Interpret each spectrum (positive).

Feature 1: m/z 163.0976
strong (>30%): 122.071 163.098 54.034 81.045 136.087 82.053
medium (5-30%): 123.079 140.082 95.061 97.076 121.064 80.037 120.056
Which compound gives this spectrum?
The ion is C8H11N4+. It comes off at 435 s.
Fragment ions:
- m/z 54.034 C3H4N+
- m/z 81.045 C4H5N2+ (loss of C4H6N2)
- m/z 95.061 C5H7N2+ (loss of C3H4N2)
- m/z 97.076 C5H9N2+ (loss of C3H2N2)
- m/z 120.056 C6H6N3+ (loss of C2H5N)
- m/z 122.071 C6H8N3+ (loss of C2H3N)
- m/z 136.087 C7H10N3+ (loss of HCN)
- m/z 163.098 C8H11N4+ precursor

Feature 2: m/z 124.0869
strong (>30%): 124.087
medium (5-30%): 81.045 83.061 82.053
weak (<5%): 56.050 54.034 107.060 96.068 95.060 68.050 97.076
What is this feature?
The ion is C6H10N3+. It comes off at 435 s.
Fragment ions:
- m/z 54.034 C3H4N+ (loss of C3H6N2)
- m/z 56.050 C3H6N+ (loss of C3H4N2)
- m/z 68.050 C4H6N+ (loss of C2H4N2)
- m/z 81.045 C4H5N2+ (loss of C2H5N)
- m/z 83.061 C4H7N2+ (loss of C2H3N)
- m/z 95.060 C5H7N2+ (loss of CH3N)
- m/z 97.076 C5H9N2+ (loss of HCN)
- m/z 107.060 C6H7N2+ (loss of NH3)
- m/z 124.087 C6H10N3+ precursor

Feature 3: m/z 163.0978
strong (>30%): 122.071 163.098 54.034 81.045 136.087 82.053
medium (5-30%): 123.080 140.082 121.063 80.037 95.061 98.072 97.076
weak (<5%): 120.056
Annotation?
The ion is C8H11N4+. It comes off at 421 s.
Fragment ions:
- m/z 54.034 C3H4N+
- m/z 81.045 C4H5N2+ (loss of C4H6N2)
- m/z 95.061 C5H7N2+ (loss of C3H4N2)
- m/z 97.076 C5H9N2+ (loss of C3H2N2)
- m/z 98.072 C4H8N3+ (loss of C4H3N)
- m/z 120.056 C6H6N3+ (loss of C2H5N)
- m/z 121.063 C6H7N3+•
- m/z 122.071 C6H8N3+ (loss of C2H3N)
- m/z 136.087 C7H10N3+ (loss of HCN)
- m/z 163.098 C8H11N4+ precursor

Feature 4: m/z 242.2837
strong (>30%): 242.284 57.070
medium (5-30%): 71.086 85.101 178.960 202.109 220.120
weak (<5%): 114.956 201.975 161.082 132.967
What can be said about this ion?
The ion is C16H36N+. Likely class: Organonitrogen compounds. It comes off at 433 s.
Fragment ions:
- m/z 57.070 C4H9+
- m/z 71.086 C5H11+
- m/z 85.101 C6H13+
- m/z 242.284 C16H36N+ precursor

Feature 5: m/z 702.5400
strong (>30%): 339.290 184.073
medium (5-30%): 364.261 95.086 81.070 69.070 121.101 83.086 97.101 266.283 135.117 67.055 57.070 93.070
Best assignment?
The ion is C39H77NO7P+. Likely class: Glycerophospholipids. It comes off at 419 s.
Fragment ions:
- m/z 57.070 C4H9+
- m/z 67.055 C5H7+
- m/z 69.070 C5H9+
- m/z 81.070 C6H9+
- m/z 83.086 C6H11+
- m/z 93.070 C7H9+
- m/z 95.086 C7H11+
- m/z 97.101 C7H13+
- m/z 135.117 C10H15+
- m/z 184.073 C5H15NO4P+
- m/z 266.283 C18H36N+
- m/z 339.290 C21H39O3+
- m/z 364.261 C18H39NO4P+

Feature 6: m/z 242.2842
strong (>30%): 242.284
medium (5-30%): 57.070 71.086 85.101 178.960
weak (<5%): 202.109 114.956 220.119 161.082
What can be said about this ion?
The ion is C16H36N+. Likely class: Organonitrogen compounds. It comes off at 444 s.
Fragment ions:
- m/z 57.070 C4H9+
- m/z 71.086 C5H11+
- m/z 85.101 C6H13+
- m/z 242.284 C16H36N+ precursor

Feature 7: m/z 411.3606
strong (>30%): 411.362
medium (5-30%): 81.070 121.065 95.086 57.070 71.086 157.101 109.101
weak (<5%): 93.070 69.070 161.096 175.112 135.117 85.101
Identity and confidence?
The ion is C29H47O+. Likely class: Steroids and steroid derivatives. It comes off at 425 s.
Fragment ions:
- m/z 57.070 C4H9+
- m/z 69.070 C5H9+
- m/z 71.086 C5H11+
- m/z 81.070 C6H9+
- m/z 85.101 C6H13+
- m/z 93.070 C7H9+
- m/z 95.086 C7H11+
- m/z 109.101 C8H13+
- m/z 121.065 C8H9O+
- m/z 135.117 C10H15+
- m/z 157.101 C12H13+
- m/z 161.096 C11H13O+
- m/z 175.112 C12H15O+
- m/z 411.362 C29H47O+ precursor

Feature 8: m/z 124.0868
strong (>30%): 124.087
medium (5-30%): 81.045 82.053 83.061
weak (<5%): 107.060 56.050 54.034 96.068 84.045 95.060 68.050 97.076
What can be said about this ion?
The ion is C6H10N3+. It comes off at 446 s.
Fragment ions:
- m/z 54.034 C3H4N+ (loss of C3H6N2)
- m/z 56.050 C3H6N+ (loss of C3H4N2)
- m/z 68.050 C4H6N+ (loss of C2H4N2)
- m/z 81.045 C4H5N2+ (loss of C2H5N)
- m/z 83.061 C4H7N2+ (loss of C2H3N)
- m/z 95.060 C5H7N2+ (loss of CH3N)
- m/z 97.076 C5H9N2+ (loss of HCN)
- m/z 107.060 C6H7N2+ (loss of NH3)
- m/z 124.087 C6H10N3+ precursor

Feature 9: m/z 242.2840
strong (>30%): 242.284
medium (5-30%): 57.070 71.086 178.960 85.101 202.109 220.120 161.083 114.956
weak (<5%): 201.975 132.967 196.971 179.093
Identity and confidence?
The ion is C16H36N+. Likely class: Organonitrogen compounds. It comes off at 423 s.
Fragment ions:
- m/z 57.070 C4H9+
- m/z 71.086 C5H11+
- m/z 85.101 C6H13+
- m/z 242.284 C16H36N+ precursor

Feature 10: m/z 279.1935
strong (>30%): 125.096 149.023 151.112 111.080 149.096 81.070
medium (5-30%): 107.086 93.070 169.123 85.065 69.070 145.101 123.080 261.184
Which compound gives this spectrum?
The ion is C17H27O3+. It comes off at 425 s.
Fragment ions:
- m/z 69.070 C5H9+
- m/z 81.070 C6H9+
- m/z 85.065 C5H9O+
- m/z 93.070 C7H9+
- m/z 107.086 C8H11+
- m/z 111.080 C7H11O+
- m/z 145.101 C11H13+
- m/z 149.096 C10H13O+
- m/z 151.112 C10H15O+
- m/z 169.123 C10H17O2+
- m/z 261.184 C17H25O2+ (loss of H2O)

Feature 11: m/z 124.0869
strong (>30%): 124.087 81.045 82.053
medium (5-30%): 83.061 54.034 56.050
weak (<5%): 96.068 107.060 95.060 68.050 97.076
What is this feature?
The ion is C6H10N3+. It comes off at 414 s.
Fragment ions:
- m/z 54.034 C3H4N+ (loss of C3H6N2)
- m/z 56.050 C3H6N+ (loss of C3H4N2)
- m/z 68.050 C4H6N+ (loss of C2H4N2)
- m/z 81.045 C4H5N2+ (loss of C2H5N)
- m/z 83.061 C4H7N2+ (loss of C2H3N)
- m/z 95.060 C5H7N2+ (loss of CH3N)
- m/z 97.076 C5H9N2+ (loss of HCN)
- m/z 107.060 C6H7N2+ (loss of NH3)
- m/z 124.087 C6H10N3+ precursor

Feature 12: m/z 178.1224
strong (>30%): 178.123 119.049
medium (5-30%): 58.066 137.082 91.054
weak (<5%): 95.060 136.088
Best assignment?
The ion is C11H16NO+. It comes off at 443 s.
Fragment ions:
- m/z 58.066 C3H8N+
- m/z 91.054 C7H7+ (loss of C4H9NO)
- m/z 119.049 C8H7O+ (loss of C3H9N)
- m/z 178.123 C11H16NO+ precursor
Candidates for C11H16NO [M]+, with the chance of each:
- trimethyl(phenacyl)azanium, C[N+](C)(C)CC(=O)c1ccccc1: 0.45
- (4-formylphenyl)methyl-trimethylazanium, C[N+](C)(C)Cc1ccc(C=O)cc1: 0.07
- trimethyl-(2-oxo-1-phenylethyl)azanium, C[N+](C)(C)C(C=O)c1ccccc1: 0.04
- none of these: 0.44

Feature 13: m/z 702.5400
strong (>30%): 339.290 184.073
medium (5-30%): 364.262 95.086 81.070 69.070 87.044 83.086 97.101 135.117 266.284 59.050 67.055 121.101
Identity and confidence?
The ion is C39H77NO7P+. Likely class: Glycerophospholipids. It comes off at 430 s.
Fragment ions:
- m/z 59.050 C3H7O+
- m/z 67.055 C5H7+
- m/z 69.070 C5H9+
- m/z 81.070 C6H9+
- m/z 83.086 C6H11+
- m/z 87.044 C4H7O2+
- m/z 95.086 C7H11+
- m/z 97.101 C7H13+
- m/z 135.117 C10H15+
- m/z 184.073 C5H15NO4P+
- m/z 266.284 C18H36N+
- m/z 339.290 C21H39O3+
- m/z 364.262 C18H39NO4P+

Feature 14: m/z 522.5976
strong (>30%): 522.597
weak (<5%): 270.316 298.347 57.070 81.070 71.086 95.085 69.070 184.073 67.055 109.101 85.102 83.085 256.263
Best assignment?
The ion is best explained as C36H76N+. It comes off at 439 s.
Fragment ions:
- m/z 57.070 C4H9+
- m/z 69.070 C5H9+
- m/z 71.086 C5H11+
- m/z 83.085 C6H11+
- m/z 85.102 C6H13+
- m/z 270.316 C18H40N+
- m/z 298.347 C20H44N+
- m/z 522.597 C36H76N+ precursor

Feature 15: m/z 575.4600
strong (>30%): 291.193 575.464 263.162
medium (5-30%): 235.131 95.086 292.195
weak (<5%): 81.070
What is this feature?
Unknown. It comes off at 440 s.

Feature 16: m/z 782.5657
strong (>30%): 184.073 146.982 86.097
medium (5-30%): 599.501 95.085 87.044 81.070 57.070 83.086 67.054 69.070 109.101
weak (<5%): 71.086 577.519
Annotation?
The ion is C42H82NNaO8P+. Likely class: Glycerophospholipids. It comes off at 447 s.
Fragment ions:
- m/z 57.070 C4H9+
- m/z 67.054 C5H7+
- m/z 69.070 C5H9+
- m/z 71.086 C5H11+
- m/z 81.070 C6H9+
- m/z 83.086 C6H11+
- m/z 86.097 C5H12N+
- m/z 87.044 C4H7O2+
- m/z 95.085 C7H11+
- m/z 109.101 C8H13+
- m/z 146.982 C2H5NaO4P+

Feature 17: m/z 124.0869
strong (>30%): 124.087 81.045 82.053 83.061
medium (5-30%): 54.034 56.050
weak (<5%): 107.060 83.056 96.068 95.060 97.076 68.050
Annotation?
The ion is C6H10N3+. It comes off at 425 s.
Fragment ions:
- m/z 54.034 C3H4N+ (loss of C3H6N2)
- m/z 56.050 C3H6N+ (loss of C3H4N2)
- m/z 68.050 C4H6N+ (loss of C2H4N2)
- m/z 81.045 C4H5N2+ (loss of C2H5N)
- m/z 83.061 C4H7N2+ (loss of C2H3N)
- m/z 95.060 C5H7N2+ (loss of CH3N)
- m/z 97.076 C5H9N2+ (loss of HCN)
- m/z 107.060 C6H7N2+ (loss of NH3)
- m/z 124.087 C6H10N3+ precursor

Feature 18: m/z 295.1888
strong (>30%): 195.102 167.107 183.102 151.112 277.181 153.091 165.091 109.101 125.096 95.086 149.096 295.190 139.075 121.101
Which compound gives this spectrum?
The ion is C17H27O4+. It comes off at 428 s.
Fragment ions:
- m/z 95.086 C7H11+
- m/z 109.101 C8H13+
- m/z 139.075 C8H11O2+
- m/z 149.096 C10H13O+
- m/z 151.112 C10H15O+
- m/z 153.091 C9H13O2+
- m/z 165.091 C10H13O2+
- m/z 167.107 C10H15O2+
- m/z 183.102 C10H15O3+
- m/z 195.102 C11H15O3+
- m/z 277.181 C17H25O3+ (loss of H2O)
- m/z 295.190 C17H27O4+ precursor

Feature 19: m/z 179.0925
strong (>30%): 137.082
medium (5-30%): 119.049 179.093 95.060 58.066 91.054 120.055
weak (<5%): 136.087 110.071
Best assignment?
The ion is C8H11N4O+. It comes off at 417 s.
Fragment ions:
- m/z 58.066 C3H8N+
- m/z 95.060 C5H7N2+ (loss of C3H4N2O)
- m/z 110.071 C5H8N3+ (loss of C3H3NO)
- m/z 136.087 C7H10N3+ (loss of HNCO)
- m/z 137.082 C6H9N4+ (loss of C2H2O)
- m/z 179.093 C8H11N4O+ precursor

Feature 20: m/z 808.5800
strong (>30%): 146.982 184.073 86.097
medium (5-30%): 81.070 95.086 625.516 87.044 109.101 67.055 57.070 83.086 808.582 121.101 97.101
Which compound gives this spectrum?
Best ion formula, uncertain: C44H84NNaO8P+. It comes off at 447 s.
Fragment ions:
- m/z 57.070 C4H9+
- m/z 67.055 C5H7+
- m/z 81.070 C6H9+
- m/z 83.086 C6H11+
- m/z 86.097 C5H12N+
- m/z 87.044 C4H7O2+
- m/z 95.086 C7H11+
- m/z 97.101 C7H13+
- m/z 109.101 C8H13+
- m/z 146.982 C2H5NaO4P+
- m/z 808.582 C44H84NNaO8P+ precursor

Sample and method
Source: Homo sapiens
Instrument: Q Exactive
Run details: extract: ethanol-water (9:1); clinical group: healthy; material: arm skin; method: C18 positive ESI, Q Exactive
Project: Amerindians UrbanizationGradient
Keywords: feces, urine, skin, urban
MassIVE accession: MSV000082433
